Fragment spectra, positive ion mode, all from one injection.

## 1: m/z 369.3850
86.0966:100[C5H12N+] 369.3851:90[precursor] 352.3582:19[C23H46NO+] 103.1232:13[C5H15N2+] 69.0703:6[C5H9+] 130.0650:5 57.0704:5[C4H9+] 95.0856:5[C7H11+] 81.0703:4[C6H9+] 71.0859:4
ID: Ion C23H49N2O+, likely [M+H]+ of C23H48N2O; structure open. Class: Fatty Acyls. RT = 374 s.
Structure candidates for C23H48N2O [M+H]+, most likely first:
- N-(5-aminopentyl)octadecanamide, CCCCCCCCCCCCCCCCCC(=O)NCCCCCN (in silico) (0.12)
- other (0.88)

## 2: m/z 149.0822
67.0295:100[C3H3N2+] 105.0700:14 149.0824:12[precursor] 108.0684:9 107.0605:8[C6H7N2+] 122.0714:5[C6H8N3+] 109.0765:5[C6H9N2+] 91.0543:4 108.0558:3 66.0342:3
ID: The ion is C7H9N4+. RT = 379 s

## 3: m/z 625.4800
625.4803:100[precursor] 95.0858:40[C7H11+] 81.0702:31[C6H9+] 109.1014:25[C8H13+] 107.0858:21[C8H11+] 59.0497:20[C3H7O+] 121.1014:20 123.1167:19[C9H15+] 83.0857:19[C6H11+] 57.0704:18[C4H9+]
ID: C40H65O5+ fits the precursor and fragments; [M+H]+ of C40H64O5. Structure not assigned. RT = 380 s

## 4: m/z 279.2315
81.0701:100[C6H9+] 95.0856:99[C7H11+] 67.0546:69[C5H7+] 109.1013:38[C8H13+] 279.2316:27[precursor] 123.1169:21[C9H15+] 137.1326:15[C10H17+] 107.0855:12[C8H11+] 121.1013:11 135.1169:11
ID: The ion is C18H31O2+. RT = 382 s

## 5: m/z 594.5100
81.0702:100[C6H9+] 95.0857:87[C7H11+] 67.0547:64[C5H7+] 109.1015:58[C8H13+] 180.1023:46[C10H14NO2+] 83.0857:42[C6H11+] 97.1013:39[C7H13+] 559.4767:38 135.1172:37 69.0703:36[C5H9+]
ID: The ion is C36H68NO5+. RT = 383 s

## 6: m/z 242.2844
242.2845:100[precursor] 57.0704:30[C4H9+] 71.0860:24[C5H11+] 85.1014:15[C6H13+] 178.9601:12 202.1081:11 220.1196:6 161.0818:4 114.9564:3 123.0803:2
ID: The ion is C16H36N+. RT = 384 s

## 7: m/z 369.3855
369.3855:100[precursor] 86.0967:96[C5H12N+] 352.3578:19[C23H46NO+] 103.1231:12[C5H15N2+] 57.0705:8[C4H9+] 69.0704:7[C5H9+] 81.0702:6[C6H9+] 109.1012:5[C8H13+] 95.0856:3 71.0859:3
ID: Ion C23H49N2O+, likely [M+H]+ of C23H48N2O; structure open. RT = 386 s.
Structure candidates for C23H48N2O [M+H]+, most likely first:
- N-(5-aminopentyl)octadecanamide, CCCCCCCCCCCCCCCCCC(=O)NCCCCCN (in silico) (0.12)
- other (0.88)

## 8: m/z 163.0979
122.0715:100[C6H8N3+] 163.0982:84[precursor] 54.0344:58[C3H4N+] 81.0450:48[C4H5N2+] 82.0529:36 136.0870:33[C7H10N3+] 123.0796:29[C6H9N3+•] 140.0821:17 121.0639:16[C6H7N3+•] 95.0605:15[C5H7N2+]
ID: The ion is C8H11N4+. RT = 388 s

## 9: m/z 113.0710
83.0607:100[C4H7N2+] 71.0608:13[C3H7N2+] 54.0345:11[C3H4N+] 113.0712:8[precursor] 95.0605:5[C5H7N2+] 70.0656:4[C4H8N+] 96.0809:3
ID: The ion is C5H9N2O+. RT = 389 s.
Structure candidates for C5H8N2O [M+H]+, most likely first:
- 2H-pyrimidin-1-ylmethanol, OCN1C=CC=NC1 (0.24)
- N#CCCN1COC1 (in silico) (0.03)
- other (0.73)

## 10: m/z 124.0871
124.0871:100[precursor] 82.0528:32 81.0450:32[C4H5N2+] 83.0606:24[C4H7N2+] 56.0501:7[C3H6N+] 54.0344:5[C3H4N+] 107.0606:3[C6H7N2+] 96.0684:3 95.0605:3[C5H7N2+] 97.0762:2[C5H9N2+]
ID: The ion is C6H10N3+. RT = 391 s

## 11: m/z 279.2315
95.0857:100[C7H11+] 81.0702:98[C6H9+] 67.0547:64[C5H7+] 109.1014:34[C8H13+] 279.2319:28[precursor] 123.1169:24[C9H15+] 137.1327:16[C10H17+] 93.0699:11[C7H9+] 173.1328:11 69.0703:10[C5H9+]
ID: The ion is C18H31O2+. RT = 392 s

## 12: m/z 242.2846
242.2845:100[precursor] 57.0704:32[C4H9+] 71.0860:22[C5H11+] 178.9596:20 85.1014:14[C6H13+] 202.1085:9 220.1196:9 161.0823:8 114.9564:5 132.9665:5
ID: The ion is C16H36N+. Class: Organonitrogen compounds. RT = 395 s

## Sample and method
MS platform: Q Exactive
Run type: blank
Method: C18 positive ESI, Q Exactive
Study: Amerindians UrbanizationGradient
